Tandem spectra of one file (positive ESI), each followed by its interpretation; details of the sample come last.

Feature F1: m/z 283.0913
**LARGE (>33%)** 283.0910 [precursor] / 165.1017 [C9H13N2O+] / 191.0807 [C10H11N2O2+ (C2H4O4 lost)] / 147.0902 [C9H11N2+] / 237.0853 [C11H13N2O4+ (CH2O2 lost)] / 163.0856 [C9H11N2O+] / 145.0746 [C9H9N2+] / 150.0538 [C8H8NO2+] / 209.0907 [C10H13N2O3+ (C2H2O3 lost)] / 193.0951 [C10H13N2O2+ (C2H2O4 lost)]
ID: Ion C12H15N2O6+, likely [M+H]+ of C12H14N2O6; structure open. It comes off at 0.4 min.

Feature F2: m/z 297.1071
**LARGE (>33%)** 297.1073 [precursor] / 205.0958 [C11H13N2O2+ (C2H4O4 lost)] / 187.0860 [C11H11N2O+] / 150.0544 [C8H8NO2+]
**MEDIUM (8-33%)** 132.0432 [C8H6NO+] / 251.1031 [C12H15N2O4+ (CH2O2 lost)] / 166.0487 [C8H8NO3+] / 207.1121 [C11H15N2O2+ (C2H2O4 lost)] / 253.1182 [C12H17N2O4+ (CO2 lost)] / 120.0430 [C7H6NO+]
ID: Ion C13H17N2O6+, likely [M+H]+ of C13H16N2O6; structure open. It comes off at 0.5 min.
Ranked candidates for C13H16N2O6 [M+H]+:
  O=C(O)CCCN=CC=C1C=C(C(=O)O)NC(C(=O)O)C1, p=0.45
  O=C(O)CCC(N=CC=C1C=C(C(=O)O)NCC1)C(=O)O, p=0.14
  not listed, p=0.41

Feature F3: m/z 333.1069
**LARGE (>33%)** 333.1081 [precursor] / 287.1016 [C15H15N2O4+ (CH2O2 lost)] / 228.1010 [C14H14NO2+]
**MEDIUM (8-33%)** 243.1109 [C14H15N2O2+ (C2H2O4 lost)] / 150.0532 [C8H8NO2+] / 197.1057 [C13H13N2+] / 214.0843 [C13H12NO2+] / 289.1168 [C15H17N2O4+ (CO2 lost)] / 241.0972 [C14H13N2O2+ (C2H4O4 lost)] / 182.0943 [C13H12N+]
ID: Ion formula probably C16H17N2O6+. It comes off at 0.5 min.

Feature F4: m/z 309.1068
**LARGE (>33%)** 309.1070 [precursor] / 263.1013 [C13H15N2O4+ (CH2O2 lost)]
**MEDIUM (8-33%)** 217.0959 [C12H13N2O2+ (C2H4O4 lost)] / 219.1113 [C12H15N2O2+ (C2H2O4 lost)] / 235.1070 [C12H15N2O3+ (C2H2O3 lost)] / 189.1008 [C11H13N2O+] / 265.1159 [C13H17N2O4+ (CO2 lost)]
**SMALL (<8%)** 145.0751 [C9H9N2+] / 150.0547 [C8H8NO2+] / 106.0647 [C7H8N+]
ID: Ion C14H17N2O6+, likely [M+H]+ of C14H16N2O6; structure open. Class: Carboxylic acids and derivatives. It comes off at 0.5 min.
Ranked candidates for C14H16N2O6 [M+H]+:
  Indicaxanthin, O=C([O-])C1=CC(=CC=[N+]2CCCC2C(=O)O)CC(C(=O)O)N1, p=0.48
  not listed, p=0.52

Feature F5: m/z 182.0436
**LARGE (>33%)** 108.0438 [C6H6NO+ (C2H2O3 lost)] / 154.0488 [C7H8NO3+ (CO lost)] / 136.0383 [C7H6NO2+ (CH2O2 lost)]
**MEDIUM (8-33%)** 80.0498 [C5H6N+]
**SMALL (<8%)** 109.0460 / 137.0410 / 155.0521 / 182.0437 [precursor]
ID: The ion is C8H8NO4+. It comes off at 0.5 min.

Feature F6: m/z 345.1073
**LARGE (>33%)** 345.1066 [precursor]
**MEDIUM (8-33%)** 253.0955 [C15H13N2O2+ (C2H4O4 lost)] / 271.1061 [C15H15N2O3+ (C2H2O3 lost)] / 255.1108 [C15H15N2O2+ (C2H2O4 lost)] / 299.1018 [C16H15N2O4+ (CH2O2 lost)] / 214.0846 [C13H12NO2+] / 238.0812 / 226.0845 [C14H12NO2+]
**SMALL (<8%)** 227.1146 [C14H15N2O+] / 228.1018 [C14H14NO2+]
ID: Ion formula probably C17H17N2O6+. It comes off at 0.8 min.

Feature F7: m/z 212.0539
**LARGE (>33%)** 138.0537 [C7H8NO2+ (C2H2O3 lost)] / 120.0434 [C7H6NO+ (C2H4O4 lost)]
**MEDIUM (8-33%)** 166.0484 [C8H8NO3+ (CH2O2 lost)] / 92.0496 [C6H6N+] / 148.0382 [C8H6NO2+ (CH2O2 + H2O lost)]
**SMALL (<8%)** 139.0562 / 106.0282 [C6H4NO+] / 121.0471
ID: Ion C9H10NO5+, likely [M+H]+ of C9H9NO5; structure open. It comes off at 0.8 min.
Ranked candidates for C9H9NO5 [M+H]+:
  O=C(O)C(=O)C=CC1=CNC(C(=O)O)C1, p=0.21
  O=CC1=CC=C(C(=O)O)NC(C(=O)O)C1, p=0.07
  Betalamic acid, O=CC=C1C=C(C(=O)O)NC(C(=O)O)C1, p=0.06
  not listed, p=0.66

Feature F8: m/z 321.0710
**LARGE (>33%)** 293.0742 [C13H13N2O6+ (CO lost)] / 247.0702 [C12H11N2O4+ (C2H2O3 lost)] / 173.0705 [C10H9N2O+] / 219.0755 [C11H11N2O3+] / 275.0643 [C13H11N2O5+ (CH2O2 lost)] / 201.0651 [C11H9N2O2+] / 229.0583 [C12H9N2O3+ (C2H4O4 lost)]
**MEDIUM (8-33%)** 321.0686 [precursor] / 203.0806 [C11H11N2O2+] / 175.0830
ID: Ion C14H13N2O7+, likely [M+H]+ of C14H12N2O7; structure open. It comes off at 0.9 min.

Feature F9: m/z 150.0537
**LARGE (>33%)** 104.0486 [C7H6N+ (CH2O2 lost)] / 132.0434 [C8H6NO+ (H2O lost)]
**MEDIUM (8-33%)** 123.0422 [C7H7O2+ (HCN lost)] / 133.0484
**SMALL (<8%)** 105.0523 / 150.0533 [precursor] / 96.0448 / 77.0396
ID: The ion is C8H8NO2+. Class: Indoles and derivatives. It comes off at 1.0 min.

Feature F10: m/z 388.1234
**LARGE (>33%)** 138.0534 [C7H8NO2+] / 212.0902 [C10H14NO4+]
**MEDIUM (8-33%)** 194.0795 [C10H12NO3+] / 110.0598 [C6H8NO+] / 120.0417
**SMALL (<8%)** 139.0575 / 213.0950 / 141.0168 [C6H5O4+] / 113.0234 [C5H5O3+] / 92.0500
ID: Ion C16H22NO10+, likely [M+H]+ of C16H21NO10; structure open. It comes off at 1.0 min.

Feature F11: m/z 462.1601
**LARGE (>33%)** 138.0534 [C7H8NO2+] / 300.1066 [C13H18NO7+]
**MEDIUM (8-33%)** 264.0859 [C13H14NO5+] / 282.0970 [C13H16NO6+] / 139.0579 / 110.0589 [C6H8NO+] / 301.1093 / 127.0374 [C6H7O3+] / 120.0427 [C7H6NO+]
**SMALL (<8%)** 246.0775
ID: Ion C19H28NO12+, likely [M+H]+ of C19H27NO12; structure open. It comes off at 1.0 min.

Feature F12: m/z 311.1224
**LARGE (>33%)** 193.1319 [C11H17N2O+] / 311.1224 [precursor] / 219.1102 [C12H15N2O2+ (C2H4O4 lost)]
**MEDIUM (8-33%)** 265.1173 [C13H17N2O4+ (CH2O2 lost)] / 175.1225 [C11H15N2+] / 191.1155 [C11H15N2O+] / 119.0589 [C7H7N2+] / 221.1270 [C12H17N2O2+ (C2H2O4 lost)] / 150.0530 [C8H8NO2+] / 166.0495 [C8H8NO3+]
ID: Ion C14H19N2O6+, likely [M+H]+ of C14H18N2O6; structure open. Class: Carboxylic acids and derivatives. It comes off at 1.5 min.
Ranked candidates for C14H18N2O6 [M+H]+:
  CC(C)C(NC=CC1=CC(C(=O)O)=NC(C(=O)O)C1)C(=O)O (in silico), p=0.13
  CCCC(N=CC=C1C=C(C(=O)O)NC(C(=O)O)C1)C(=O)O (in silico), p=0.03
  not listed, p=0.84

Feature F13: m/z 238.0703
**LARGE (>33%)** 210.0741 [C10H12NO4+ (CO lost)] / 136.0376 [C7H6NO2+] / 192.0645 [C10H10NO3+ (CH2O2 lost)]
**MEDIUM (8-33%)** 146.0226 / 164.0305 / 164.0701 [C9H10NO2+ (C2H2O3 lost)]
**SMALL (<8%)** 193.0685 / 211.0765 / 137.0391 / 119.0489 [C8H7O+]
ID: The ion is C11H12NO5+. It comes off at 2.0 min.

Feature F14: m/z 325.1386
**LARGE (>33%)** 325.1383 [precursor] / 207.1481 [C12H19N2O+]
**MEDIUM (8-33%)** 189.1376 [C12H17N2+] / 235.1427 [C13H19N2O2+ (C2H2O4 lost)] / 233.1273 [C13H17N2O2+ (C2H4O4 lost)] / 279.1327 [C14H19N2O4+ (CH2O2 lost)] / 133.0752 [C8H9N2+] / 150.0536 [C8H8NO2+] / 205.1320 [C12H17N2O+] / 166.0484 [C8H8NO3+]
ID: Ion C15H21N2O6+, likely [M+H]+ of C15H20N2O6; structure open. Class: Carboxylic acids and derivatives. It comes off at 3.1 min.
Ranked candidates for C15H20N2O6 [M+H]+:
  CCC(C)C(N=CC=C1C=C(C(=O)O)NC(C(=O)O)C1)C(=O)O, p=0.39
  CC(C)CC(N=CC=C1C=C(C(=O)O)NC(C(=O)O)C1)C(=O)O, p=0.09
  not listed, p=0.52

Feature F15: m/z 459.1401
**LARGE (>33%)** 297.0863 [C16H13N2O4+] / 251.0801 [C15H11N2O2+]
**MEDIUM (8-33%)** 269.0899 [C15H13N2O3+] / 298.0877 / 223.0854 [C14H11N2O+] / 252.0835 / 253.0952 [C15H13N2O2+]
**SMALL (<8%)** 209.0721 / 195.0903 [C13H11N2+] / 283.0707 [C15H11N2O4+]
ID: Ion C22H23N2O9+, likely [M+H]+ of C22H22N2O9; structure open. It comes off at 3.2 min.
Ranked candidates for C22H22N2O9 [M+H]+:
  O=C(O)c1cc(C=Cn2ccc3cc(OC4OC(CO)C(O)C(O)C4O)c(O)cc32)ccn1, p=0.35
  not listed, p=0.65

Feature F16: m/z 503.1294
**LARGE (>33%)** 341.0765 [C17H13N2O6+] / 295.0704 [C16H11N2O4+]
**MEDIUM (8-33%)** 342.0792 / 313.0808 / 277.0591 [C16H9N2O3+] / 267.0747 [C15H11N2O3+] / 251.0808 [C15H11N2O2+]
**SMALL (<8%)** 296.0730 / 223.0844 [C14H11N2O+] / 253.0961 [C15H13N2O2+]
ID: Ion C23H23N2O11+, likely [M+H]+ of C23H22N2O11; structure open. It comes off at 3.3 min.
Ranked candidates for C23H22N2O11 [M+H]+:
  O=C(O)c1cc(C=Cn2ccc3cc(OC4OC(CO)C(O)C(O)C4O)c(O)cc32)cc(C(=O)O)n1, p=0.44
  not listed, p=0.56

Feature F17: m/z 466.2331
**LARGE (>33%)** 321.0746 [C19H13O5+] / 378.1328 [C22H20NO5+ (C4H12N2 lost)] / 466.2329 [precursor]
**MEDIUM (8-33%)** 379.1364 / 322.0778 / 449.2068 [C26H29N2O5+ (NH3 lost)] / 293.0802 [C18H13O4+]
**SMALL (<8%)** 350.1387 / 320.0902 [C19H14NO4+] / 289.0475
ID: Ion C26H32N3O5+, likely [M+H]+ of C26H31N3O5; structure open. It comes off at 3.4 min.
Ranked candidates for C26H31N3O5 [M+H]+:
  COc1cc2ccc1Oc1cc(ccc1O)C=CC(=O)NCCCCNCCCNC(=O)C=C2, p=0.18
  COc1cc2ccc1C=CC(=O)NCCCCNCCCNC(=O)C=Cc1ccc(O)c(c1)O2, p=0.16
  not listed, p=0.66

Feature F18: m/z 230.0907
**LARGE (>33%)** 171.0539 [C10H7N2O+ (C2H5NO lost)]
**MEDIUM (8-33%)** 213.0645 [C12H9N2O2+ (NH3 lost)] / 185.0692 [C11H9N2O+ (CH3NO lost)] / 143.0593 [C9H7N2+ (C3H5NO2 lost)]
**SMALL (<8%)** 172.0571 / 132.0448
ID: Ion C12H12N3O2+; neutral C12H11N3O2, RDBE 9; structure open. It comes off at 3.4 min.

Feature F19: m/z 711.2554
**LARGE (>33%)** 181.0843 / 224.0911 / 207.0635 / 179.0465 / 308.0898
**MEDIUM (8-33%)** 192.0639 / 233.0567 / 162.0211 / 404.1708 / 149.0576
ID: Unassigned. It comes off at 3.6 min.

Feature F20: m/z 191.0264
**LARGE (>33%)** 191.0262 [precursor]
**MEDIUM (8-33%)** 146.0063 / 158.0470 / 136.0200 [C7H6NS+ (C2HNO lost)] / 164.0185 / 119.0602 [C7H7N2+ (C2OS lost)] / 173.0159 [C9H5N2S+ (H2O lost)] / 149.9985 [C7H4NOS+ (C2H3N lost)]
**SMALL (<8%)** 122.0055 [C6H4NS+ (C3H3NO lost)] / 177.0093 [C8H5N2OS+ (CH2 lost)]
ID: Ion formula probably C9H7N2OS+. It comes off at 4.0 min.

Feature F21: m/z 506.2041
**LARGE (>33%)** 207.0637 [C11H11O4+]
**MEDIUM (8-33%)** 175.0372 [C10H7O3+] / 208.0673
**SMALL (<8%)** 374.1604 [C20H24NO6+] / 147.0420 [C9H7O2+] / 176.0400 / 119.0470
ID: The ion is C25H32NO10+. It comes off at 4.3 min.

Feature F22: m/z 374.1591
**LARGE (>33%)** 175.0377 [C10H7O3+] / 207.0639 [C11H11O4+] / 147.0426 [C9H7O2+]
**MEDIUM (8-33%)** 119.0485 [C8H7O+] / 151.0738 [C9H11O2+] / 176.0408 / 208.0671 / 91.0540
**SMALL (<8%)** 148.0464 / 179.0688 [C10H11O3+]
ID: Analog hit: n-feruloyl-3-methoxytyramine | COc1cc(C=CC(O)=NCCc2ccc(O)c(OC)c2)ccc1O | [M+H]+ | delta +30.0106 | +CH2O. 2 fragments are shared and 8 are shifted. That gives C20H23NO6 ([M+H]+). The formula is firmer than the structure. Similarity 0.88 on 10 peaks. It comes off at 4.5 min.

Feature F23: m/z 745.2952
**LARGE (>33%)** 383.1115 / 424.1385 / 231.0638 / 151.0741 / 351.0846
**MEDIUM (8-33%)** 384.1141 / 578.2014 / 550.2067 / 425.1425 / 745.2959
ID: No confident match or formula. It comes off at 4.9 min.

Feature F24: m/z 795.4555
**LARGE (>33%)** 439.3563 [C30H47O2+] / 191.1770 [C14H23+] / 203.1782 [C15H23+]
**MEDIUM (8-33%)** 249.1829 [C16H25O2+] / 141.0173 [C6H5O4+] / 159.0271 [C6H7O5+] / 440.3630 / 205.1956 [C15H25+] / 189.1646 / 263.0377 [C9H11O9+]
ID: Zingibroside R1, CC1(C)CCC2(C(=O)O)CCC3(C)C(=CCC4C5(C)CCC(OC6OC(C(=O)O)C(O)C(O)C6OC6OC(CO)C(O)C(O)C6O)C(C)(C)C5CCC43C)C2C1 or a close isomer (C42H66O14, [M+H]+). It comes off at 5.3 min.
Ranked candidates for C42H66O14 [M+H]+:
  Zingibroside R1, CC1(C)CCC2(C(=O)O)CCC3(C)C(=CCC4C5(C)CCC(OC6OC(C(=O)O)C(O)C(O)C6OC6OC(CO)C(O)C(O)C6O)C(C)(C)C5CCC43C)C2C1, p=0.35
  CC1(C)CCC2(C(=O)O)CCC3(C)C(=CCC4C5(C)CCC(OC6OC(C(=O)O)C(O)C(OC7OC(CO)C(O)C(O)C7O)C6O)C(C)(C)C5CCC43C)C2C1, p=0.10
  Calendulaglycoside E, CC1(C)CCC2(C(=O)O)CCC3(C)C(=CCC4C5(C)CCC(OC6OC(C(=O)O)C(OC7OC(CO)C(O)C(O)C7O)C(O)C6O)C(C)(C)C5CCC43C)C2C1, p=0.08
  CC1CCC2(C(=O)OC3OC(CO)C(O)C(O)C3O)CCC3(C)C(=CCC4C5(C)CCC(OC6OC(C(=O)O)C(O)C(O)C6O)C(C)(C)C5CCC43C)C2C1C, p=0.06
  not listed, p=0.41

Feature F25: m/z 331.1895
**LARGE (>33%)** 215.1042 [C14H15O2+] / 285.1820 [C19H25O2+ (CH2O2 lost)] / 267.1708 [C19H23O+ (CH2O2 + H2O lost)]
**MEDIUM (8-33%)** 243.1376 [C16H19O2+ (C4H8O2 lost)] / 225.1268 [C16H17O+] / 191.1058 [C12H15O2+] / 187.0739 [C12H11O2+] / 203.1077 / 229.1220 [C15H17O2+] / 205.1191 [C13H17O2+]
ID: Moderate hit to carnosol, CC(C)c1cc2c(c(O)c1O)C13CCCC(C)(C)C1CC2OC3=O; C20H26O4 as [M+H]+. The formula is firmer than the structure. It comes off at 6.6 min.

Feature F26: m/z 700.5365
**LARGE (>33%)** 262.2517 [C18H32N+] / 248.2360 [C17H30N+]
**MEDIUM (8-33%)** 502.4623 [C33H60NO2+] / 263.2548 / 520.4724 [C33H62NO3+] / 280.2614 [C18H34NO+] / 575.5031 [C37H67O4+] / 250.2513 [C17H32N+] / 503.4672
**SMALL (<8%)** 521.4761
ID: [M+H]+ of HexCer 33:2;O3, C39H73NO9. It comes off at 9.7 min.

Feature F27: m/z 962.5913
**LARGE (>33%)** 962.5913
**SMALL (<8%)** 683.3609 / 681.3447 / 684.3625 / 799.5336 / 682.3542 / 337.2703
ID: Unknown. It comes off at 9.9 min.

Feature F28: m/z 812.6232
**LARGE (>33%)** 632.5610 [C40H74NO4+] / 650.5717 [C40H76NO5+] / 633.5677 [C37H77O7+] / 280.2630 [C18H34NO+]
**MEDIUM (8-33%)** 614.5501 [C40H72NO3+] / 298.2732 [C18H36NO2+] / 262.2522 [C18H32N+] / 651.5731 / 533.2745 / 634.5709
ID: Ion C46H86NO10+, likely [M+H]+ of C46H85NO10; structure open. It comes off at 10.3 min.

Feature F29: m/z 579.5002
**LARGE (>33%)** 299.2558 [C18H35O3+] / 337.2722 [C21H37O3+]
**MEDIUM (8-33%)** 300.2608 / 561.4909 / 562.4867 / 338.2750 / 263.2348 [C18H31O+] / 95.0841 [C7H11+]
**SMALL (<8%)** 243.2293 [C15H31O2+] / 109.0997 [C8H13+]
ID: Ion C36H67O5+, likely [M+H]+ of C36H66O5; structure open. It comes off at 10.3 min.

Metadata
Source given for the study: food metagenome
Instrument: maXis
Sample: method: C18 reverse phase, positive ESI, maXis Impact HD; material: food; extract: ethanol-water
Project: GFOP - Food - Plate1-26;28
